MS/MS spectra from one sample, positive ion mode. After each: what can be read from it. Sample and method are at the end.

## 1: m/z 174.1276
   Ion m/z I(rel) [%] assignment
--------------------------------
   55.0543          1    C4H7+
   57.0700          1    C4H9+
   82.9281          5
   84.0439          1
   86.0597          2
   86.0965          2  C5H12N+
   91.0542          2    C7H7+
   95.0853          2   C7H11+
   99.0032          2
  105.0698          1    C8H9+
  106.0649          2   C7H8N+
  117.0573          1
  118.0652         13   C8H8N+
  122.0193          6
  123.0223          5
  123.9548          8
  128.1069          1
  130.0650          2   C9H8N+
  131.0729          2
  132.0040          2
  132.0809         25  C9H10N+
  132.9550         12
  133.0071          3
  134.0965          2  C9H12N+
  144.0805          2 C10H10N+
  145.0885          6 C10H11N+•
  146.0597          5
  146.0966          7 C10H12N+
  146.8202          1
  150.0144          2
  150.9656          6
  151.0175          5
  154.1115          2
  158.0957          4 C11H12N+
  159.1041          7 C11H13N+•
  174.1278        100 C12H16N+ (precursor)
Interpretation: C12H16N+; most likely C12H15N as [M+H]+. No structure assigned. RT = 2.7 min.
Ranked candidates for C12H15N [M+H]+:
  2,2,4-Trimethyl-1,2-dihydroquinoline, CC1=CC(C)(C)Nc2ccccc21 38%
  3-methyl-2-prop-1-en-2-yl-2,3-dihydro-1H-indole, C=C(C)C1Nc2ccccc2C1C 3%
  none of these 59%

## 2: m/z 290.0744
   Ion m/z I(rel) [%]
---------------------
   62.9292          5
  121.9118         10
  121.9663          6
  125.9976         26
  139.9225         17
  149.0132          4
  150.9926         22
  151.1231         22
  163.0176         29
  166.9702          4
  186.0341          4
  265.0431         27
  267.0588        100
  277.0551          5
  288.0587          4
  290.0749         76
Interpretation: Not annotated. RT = 2.8 min

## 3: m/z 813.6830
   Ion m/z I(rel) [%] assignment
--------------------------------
   60.0811          5  C3H10N+
   70.0652          7   C4H8N+
   84.0808          5  C5H10N+
   86.0964         36  C5H12N+
  124.9999         23 C2H6O4P+
  184.0734        100 C5H15NO4P+
Interpretation: SM 42:2;O2, C47H93N2O6P, [M+H]+; sphingomyelin by its class-specific fragments. RT = 2.8 min

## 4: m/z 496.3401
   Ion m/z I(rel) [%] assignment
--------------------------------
   60.0811         12  C3H10N+
   86.0965         45  C5H12N+
  104.1070         77 C5H14NO+
  124.9999         25 C2H6O4P+
  184.0735        100 C5H15NO4P+
  478.3293          6 C24H49NO6P+
  496.3401         29 C24H51NO7P+ (precursor)
Interpretation: Fragments are those of a lysophosphatidylcholine. Mass fits LPC 16:0, C24H50NO7P, as [M+H]+. RT = 2.9 min

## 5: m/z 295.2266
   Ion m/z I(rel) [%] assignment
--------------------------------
   55.0546         38    C4H7+
   57.0702         23    C4H9+
   67.0544         54    C5H7+
   69.0700         40    C5H9+
   71.0856         39   C5H11+
   79.0543         36    C6H7+
   81.0336         17   C5H5O+
   81.0700         66    C6H9+
   83.0492         10   C5H7O+
   83.0855         26   C6H11+
   91.0543         25    C7H7+
   93.0699         46    C7H9+
   95.0490         18   C6H7O+
   95.0856         48   C7H11+
   97.1012         18   C7H13+
   99.0805         15  C6H11O+
  105.0701         20    C8H9+
  107.0854         25   C8H11+
  109.0648         11   C7H9O+
  109.1012         30   C8H13+
  117.0698          9    C9H9+
  119.0857         21   C9H11+
  121.1010         20   C9H13+
  123.1168          6   C9H15+
  133.1014         19  C10H13+
  135.1168         16  C10H15+
  147.1172         12  C11H15+
  149.1325         12  C11H17+
  151.1119         27 C10H15O+
  161.1324         11  C12H17+
  163.1127          9 C11H15O+
  179.1433         14 C12H19O+
  241.1949         10  C18H25+
  253.8739          6
  277.2165        100 C18H29O2+
  295.2263         41 C18H31O3+ (precursor)
Interpretation: Composition C18H31O3+; not identified further. RT = 2.9 min

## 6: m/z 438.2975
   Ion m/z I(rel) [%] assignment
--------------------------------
   55.0546         15    C4H7+
   56.0497          5   C3H6N+
   57.0701          9    C4H9+
   67.0545         19    C5H7+
   69.0699         18    C5H9+
   71.0855          4   C5H11+
   81.0698         15    C6H9+
   83.0857         11   C6H11+
   84.0808         28  C5H10N+
   86.0964         24  C5H12N+
   93.0698          4    C7H9+
   95.0854          9   C7H11+
   98.9842         10   H4O4P+
  124.9997          5 C2H6O4P+
  155.0103          9 C3H8O5P+
  184.0734         33 C5H15NO4P+
  264.2686         12 C18H34N+
  266.2842         95 C18H36N+
  284.2944         48 C18H38NO+
  420.2868         40 C21H43NO5P+
  429.2956         44
  438.2981        100 C21H45NO6P+ (precursor)
Interpretation: C21H45NO6P+; most likely C21H44NO6P as [M+H]+. No structure assigned. Likely class: Glycerophospholipids. RT = 2.9 min.
Ranked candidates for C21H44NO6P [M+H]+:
  CCCCCCCCCCCCCCC=CNCCOP(=O)(O)OCC(O)CO (in silico) 6%
  CCCCCCCCCCCCCCC=COCC(CO)OP(=O)(O)OCCN 5%
  none of these 89%

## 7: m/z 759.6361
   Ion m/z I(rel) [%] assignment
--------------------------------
   60.0810          6  C3H10N+
   86.0964         32  C5H12N+
  124.9998         22 C2H6O4P+
  184.0733        100 C5H15NO4P+
Interpretation: Fragments are those of a sphingomyelin. Mass fits SM 38:1;O2, C43H87N2O6P, as [M+H]+. Only the total of carbons and double bonds is known. RT = 2.9 min

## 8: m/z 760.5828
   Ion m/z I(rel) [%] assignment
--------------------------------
   60.0811          6  C3H10N+
   71.0731          4
   86.0964         33  C5H12N+
  124.9999         23 C2H6O4P+
  184.0734        100 C5H15NO4P+
  185.0771          5
Interpretation: Fragments are those of a phosphatidylcholine. Mass fits PC 34:1, C42H82NO8P, as [M+H]+. Only the total of carbons and double bonds is known. RT = 3.0 min

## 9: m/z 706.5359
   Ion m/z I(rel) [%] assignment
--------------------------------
   60.0810          6  C3H10N+
   86.0964         31  C5H12N+
  124.9998         23 C2H6O4P+
  184.0733        100 C5H15NO4P+
  185.0769          7
Interpretation: PC 30:0, C38H76NO8P, [M+H]+; phosphatidylcholine by its class-specific fragments. RT = 3.0 min

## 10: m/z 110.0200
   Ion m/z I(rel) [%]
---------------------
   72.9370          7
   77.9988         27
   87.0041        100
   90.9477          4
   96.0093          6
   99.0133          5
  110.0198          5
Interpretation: Not annotated. RT = 3.0 min

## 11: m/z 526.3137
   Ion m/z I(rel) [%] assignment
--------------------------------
   55.0545          5    C4H7+
   57.0338          6   C3H5O+
   57.0702         36    C4H9+
   60.0446         18  C2H6NO+
   67.0543          8    C5H7+
   69.0700          6    C5H9+
   70.0288          4  C3H4NO+
   71.0856         22   C5H11+
   81.0699         10    C6H9+
   83.0855          6   C6H11+
   85.1012         12   C6H13+
   88.0393         81 C3H6NO2+
   95.0855         16   C7H11+
   97.1012          6   C7H13+
   98.9842         40   H4O4P+
  106.0499         36 C3H8NO3+
  109.1012          7   C8H13+
  155.0103         30 C3H8O5P+
  173.0208          6 C3H10O6P+
  341.3048        100 C21H41O3+
  354.3000         11 C21H40NO3+
  421.2711         24 C21H42O6P+
Interpretation: Lipid LPS 18:0 (C24H48NO9P, [M+H]+); chains and positions are not fixed. RT = 3.0 min

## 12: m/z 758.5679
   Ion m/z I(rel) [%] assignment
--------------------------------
   60.0810          7  C3H10N+
   71.0730          4
   86.0964         34  C5H12N+
   98.9841          4   H4O4P+
  124.9998         23 C2H6O4P+
  184.0733        100 C5H15NO4P+
Interpretation: Fragments are those of a phosphatidylcholine. Mass fits PC 34:2, C42H80NO8P, as [M+H]+. RT = 3.0 min

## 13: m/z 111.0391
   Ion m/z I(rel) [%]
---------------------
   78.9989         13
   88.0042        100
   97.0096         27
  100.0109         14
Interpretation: Unassigned. RT = 3.1 min

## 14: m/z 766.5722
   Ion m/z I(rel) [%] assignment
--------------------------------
   60.0810          6  C3H10N+
   71.0730          4
   86.0964         33  C5H12N+
   98.9842          5   H4O4P+
  124.9998         21 C2H6O4P+
  184.0734        100 C5H15NO4P+
Interpretation: Level 3: PC O-36:5 | C44H80NO7P | [M+H]+. RT = 3.2 min

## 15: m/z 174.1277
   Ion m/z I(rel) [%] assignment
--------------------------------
   86.0962          1
  106.0650          2   C7H8N+
  117.0571          1
  118.0652         12   C8H8N+
  131.0729          3  C9H9N+•
  132.0808         23  C9H10N+
  132.9548          2
  134.0961          1
  144.0809          6 C10H10N+
  145.0885          6 C10H11N+•
  146.0965         11 C10H12N+
  158.0965          5 C11H12N+
  159.1042          8 C11H13N+•
  174.1276        100 C12H16N+ (precursor)
Interpretation: [M+H]+ of C12H15N. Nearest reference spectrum 2,2,4-Trimethyl-1,2-dihydroquinoline, N1c2ccccc2C(C)=CC1(C)C; the fit is partial, so an isomer is as likely. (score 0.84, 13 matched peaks). RT = 3.2 min

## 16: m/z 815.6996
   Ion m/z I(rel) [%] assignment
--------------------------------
   60.0810          6  C3H10N+
   71.0730          4
   86.0964         31  C5H12N+
   98.9842          4   H4O4P+
  124.9998         23 C2H6O4P+
  184.0734        100 C5H15NO4P+
  185.0770          6
Interpretation: SM 42:1;O2, C47H95N2O6P, [M+H]+; sphingomyelin by its class-specific fragments. RT = 3.2 min

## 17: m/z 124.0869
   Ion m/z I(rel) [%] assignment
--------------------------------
   80.0493          4   C5H6N+
   81.0529          2
   83.0604         10  C4H7N2+
   96.0443          7
   96.0806          1
  107.0603          3  C6H7N2+
  124.0869        100 C6H10N3+ (precursor)
Interpretation: Composition C6H10N3+; not identified further. RT = 3.2 min

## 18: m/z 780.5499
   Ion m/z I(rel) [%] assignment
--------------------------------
   55.0546          9    C4H7+
   56.0498          5   C3H6N+
   57.0702         18    C4H9+
   67.0544         31    C5H7+
   69.0700         11    C5H9+
   71.0730         21
   71.0856         11   C5H11+
   79.0542          7    C6H7+
   81.0699         32    C6H9+
   83.0855          7   C6H11+
   85.1011          7   C6H13+
   86.0964         86  C5H12N+
   91.0545          5    C7H7+
   93.0700          9    C7H9+
   95.0855         28   C7H11+
  105.0700          5    C8H9+
  109.1012         10   C8H13+
  123.1165          4   C9H15+
  146.9818        100 C2H5NaO4P+
  184.0733          9
  575.5023          8
  597.4850         42
  721.4780         17 C39H71NaO8P+
  780.5485         12 C42H80NNaO8P+ (precursor)
Interpretation: C42H80NNaO8P+; most likely C42H80NO8P as [M+Na]+. No structure assigned. RT = 3.2 min

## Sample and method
Acquired on: Q Exactive
Method: Q Exactive, positive mode, ddMS2
Run type: blank
Dataset: Mice GIMap Oesophagus Positive
